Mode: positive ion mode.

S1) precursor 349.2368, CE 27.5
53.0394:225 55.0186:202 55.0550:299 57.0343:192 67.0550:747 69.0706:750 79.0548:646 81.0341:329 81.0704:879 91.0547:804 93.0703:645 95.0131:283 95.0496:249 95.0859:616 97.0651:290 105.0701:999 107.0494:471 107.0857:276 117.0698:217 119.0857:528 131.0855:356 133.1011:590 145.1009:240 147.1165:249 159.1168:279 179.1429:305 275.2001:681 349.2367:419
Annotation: The ion is C21H33O4+.
Peak assignments: 53.0394 C4H5+; 55.0186 C3H3O+; 55.0550 C4H7+; 57.0343 C3H5O+; 67.0550 C5H7+; 69.0706 C5H9+; 79.0548 C6H7+; 81.0341 C5H5O+; 81.0704 C6H9+; 91.0547 C7H7+; 93.0703 C7H9+; 95.0131 C5H3O2+; 95.0496 C6H7O+; 95.0859 C7H11+; 97.0651 C6H9O+; 105.0701 C8H9+; 107.0494 C7H7O+; 107.0857 C8H11+; 117.0698 C9H9+; 119.0857 C9H11+; 131.0855 C10H11+; 133.1011 C10H13+; 145.1009 C11H13+; 147.1165 C11H15+; 159.1168 C12H15+ (C9H18O4 lost); 179.1429 C12H19O+ (C9H14O3 lost); 275.2001 C18H27O2+ (C3H6O2 lost); 349.2367 C21H33O4+ (precursor)
Chance of each structure for C21H34O5 [M+H-H2O]+: CCC=CCC1C(=O)C=CC1CCCCCCCC(=O)OCC(O)CO, p=38%; something else, p=62%

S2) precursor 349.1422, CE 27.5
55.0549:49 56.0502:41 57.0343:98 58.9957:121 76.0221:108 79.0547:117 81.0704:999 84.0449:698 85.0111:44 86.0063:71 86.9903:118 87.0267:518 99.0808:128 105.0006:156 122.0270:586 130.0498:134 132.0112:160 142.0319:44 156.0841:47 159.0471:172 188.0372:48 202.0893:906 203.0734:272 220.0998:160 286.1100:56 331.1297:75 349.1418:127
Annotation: C14H25N2O6S+; most likely C14H24N2O6S as [M+H]+. No structure assigned. Class: Carboxylic acids and derivatives.
Peak assignments: 55.0549 C4H7+; 56.0502 C3H6N+; 57.0343 C3H5O+; 58.9957 C2H3S+; 76.0221 C2H6NS+; 79.0547 C6H7+; 81.0704 C6H9+; 84.0449 C4H6NO+; 85.0111 C4H5S+; 86.0063 C3H4NS+; 86.9903 C3H3OS+; 87.0267 C4H7S+; 99.0808 C6H11O+; 105.0006 C3H5O2S+; 122.0270 C3H8NO2S+; 130.0498 C5H8NO3+; 132.0112 C4H6NO2S+; 142.0319 C6H8NOS+; 156.0841 C8H14NS+ (C6H11NO6 lost); 159.0471 C7H11O2S+ (C7H14N2O4 lost); 202.0893 C9H16NO2S+ (C5H9NO4 lost); 203.0734 C9H15O3S+ (C5H10N2O3 lost); 220.0998 C9H18NO3S+ (C5H7NO3 lost); 349.1418 C14H25N2O6S+ (precursor)

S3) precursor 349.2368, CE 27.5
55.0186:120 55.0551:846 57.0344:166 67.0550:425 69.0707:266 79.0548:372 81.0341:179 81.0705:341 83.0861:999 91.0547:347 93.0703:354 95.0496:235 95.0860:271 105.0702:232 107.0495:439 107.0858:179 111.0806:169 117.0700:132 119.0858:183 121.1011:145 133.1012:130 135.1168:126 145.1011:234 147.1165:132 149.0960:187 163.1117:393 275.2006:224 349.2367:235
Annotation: The ion is C21H33O4+.
Peak assignments: 55.0186 C3H3O+; 55.0551 C4H7+; 57.0344 C3H5O+; 67.0550 C5H7+; 69.0707 C5H9+; 79.0548 C6H7+; 81.0341 C5H5O+; 81.0705 C6H9+; 83.0861 C6H11+; 91.0547 C7H7+; 93.0703 C7H9+; 95.0496 C6H7O+; 95.0860 C7H11+; 105.0702 C8H9+; 107.0495 C7H7O+; 107.0858 C8H11+; 111.0806 C7H11O+; 117.0700 C9H9+; 119.0858 C9H11+; 121.1011 C9H13+; 133.1012 C10H13+; 135.1168 C10H15+; 145.1011 C11H13+; 147.1165 C11H15+; 149.0960 C10H13O+; 163.1117 C11H15O+ (C10H18O3 lost); 275.2006 C18H27O2+ (C3H6O2 lost); 349.2367 C21H33O4+ (precursor)

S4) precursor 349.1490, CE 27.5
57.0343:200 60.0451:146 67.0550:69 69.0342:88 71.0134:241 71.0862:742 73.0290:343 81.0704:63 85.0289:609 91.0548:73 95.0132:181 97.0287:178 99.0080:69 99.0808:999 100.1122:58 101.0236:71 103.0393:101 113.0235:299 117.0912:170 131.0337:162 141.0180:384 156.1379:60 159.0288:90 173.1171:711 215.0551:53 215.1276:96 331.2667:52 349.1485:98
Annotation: The ion is C15H25O9+.
Peak assignments: 57.0343 C3H5O+; 67.0550 C5H7+; 69.0342 C4H5O+; 71.0134 C3H3O2+; 71.0862 C5H11+; 73.0290 C3H5O2+; 81.0704 C6H9+; 85.0289 C4H5O2+; 91.0548 C7H7+; 95.0132 C5H3O2+; 97.0287 C5H5O2+; 99.0080 C4H3O3+; 99.0808 C6H11O+; 101.0236 C4H5O3+; 103.0393 C4H7O3+; 113.0235 C5H5O3+; 117.0912 C6H13O2+; 131.0337 C5H7O4+; 141.0180 C6H5O4+; 159.0288 C6H7O5+ (C9H18O4 lost); 173.1171 C9H17O3+ (C6H8O6 lost); 215.0551 C9H11O6+ (C6H14O3 lost); 215.1276 C11H19O4+ (C4H6O5 lost); 349.1485 C15H25O9+ (precursor)

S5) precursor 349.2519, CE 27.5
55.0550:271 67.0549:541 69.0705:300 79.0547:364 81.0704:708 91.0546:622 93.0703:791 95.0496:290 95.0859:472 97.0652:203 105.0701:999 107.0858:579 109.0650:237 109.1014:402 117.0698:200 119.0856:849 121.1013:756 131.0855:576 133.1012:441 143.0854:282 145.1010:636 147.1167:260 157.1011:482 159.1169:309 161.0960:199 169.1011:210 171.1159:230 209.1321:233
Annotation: The ion is C25H33O+.
Peak assignments: 55.0550 C4H7+; 67.0549 C5H7+; 69.0705 C5H9+; 79.0547 C6H7+; 81.0704 C6H9+; 91.0546 C7H7+; 93.0703 C7H9+; 95.0496 C6H7O+; 95.0859 C7H11+; 97.0652 C6H9O+; 105.0701 C8H9+; 107.0858 C8H11+; 109.0650 C7H9O+; 109.1014 C8H13+; 117.0698 C9H9+; 119.0856 C9H11+; 121.1013 C9H13+; 131.0855 C10H11+; 133.1012 C10H13+; 143.0854 C11H11+; 145.1010 C11H13+; 147.1167 C11H15+; 157.1011 C12H13+ (C13H20O lost); 159.1169 C12H15+ (C13H18O lost); 161.0960 C11H13O+ (C14H20 lost); 169.1011 C13H13+ (C12H20O lost); 209.1321 C16H17+ (C9H16O lost)
Chance of each structure: CC(C=O)=CC=CC=C(C)C=CC=C(C)C=CC1C(C)=CC(O)CC1(C)C as [M+H-H2O]+, p=9%; CC(C=O)=CC=CC=C(C)C=CC=C(C)C=CC1C(C)=CC=CC1(C)C as [M+H]+ (in silico), p=4%; CC(C)=CC=CC(C)=CC=CC(C)=CC=CC=C(C)C=CC=C(C)C=O as [M+H]+ (in silico), p=3%; something else, p=84%

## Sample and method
Source given for the study: Bombax ceiba
Mass spectrometer: Q Exactive
Study: Reference metabolome of Bombax ceiba, several tissues, redundant spectra removed
